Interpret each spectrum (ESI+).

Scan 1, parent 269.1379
> (113.0595 | 0.158) <C6H9O2+>
> (139.0751 | 0.116) <C8H11O2+>
> (147.0801 | 0.123) <C10H11O+>
> (163.0724 | 0.227)
> (165.0906 | 0.135) <C10H13O2+>
> (177.0882 | 0.236)
> (181.0855 | 0.136) <C10H13O3+ loss of C4H8O2>
> (207.1009 | 0.238) <C12H15O3+ loss of C2H6O2>
> (209.1167 | 0.393) <C12H17O3+ loss of C2H4O2>
> (223.0960 | 0.143) <C12H15O4+ loss of C2H6O>
> (224.1035 | 0.192) <C12H16O4+•>
> (225.1117 | 0.363) <C12H17O4+ loss of C2H4O>
> (251.1273 | 0.251) <C14H19O4+ loss of H2O>
> (269.1378 | 1.000) <C14H21O5+ (precursor)>
-> Composition C14H21O5+; not identified further. RT = 3.6 min

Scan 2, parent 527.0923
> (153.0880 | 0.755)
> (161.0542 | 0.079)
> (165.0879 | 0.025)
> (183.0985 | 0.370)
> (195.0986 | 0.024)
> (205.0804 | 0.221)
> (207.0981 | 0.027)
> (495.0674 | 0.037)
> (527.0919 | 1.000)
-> Unassigned. RT = 3.6 min

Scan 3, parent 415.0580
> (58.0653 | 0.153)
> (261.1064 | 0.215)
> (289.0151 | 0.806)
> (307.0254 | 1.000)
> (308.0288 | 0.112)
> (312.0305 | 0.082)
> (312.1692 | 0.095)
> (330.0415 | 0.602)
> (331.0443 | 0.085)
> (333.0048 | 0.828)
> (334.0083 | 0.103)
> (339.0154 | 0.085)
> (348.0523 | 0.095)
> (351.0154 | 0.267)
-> No confident match or formula. RT = 3.5 min

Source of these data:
Mass spectrometer: Q Exactive
Method: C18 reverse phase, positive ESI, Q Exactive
Material: fungal culture extract
Time: 3 weeks
Run type: medium control
Extract: ethyl acetate
Project: Chemical and Genetic Fungal Diversity
Tags: LCMS, ALTERNARIA
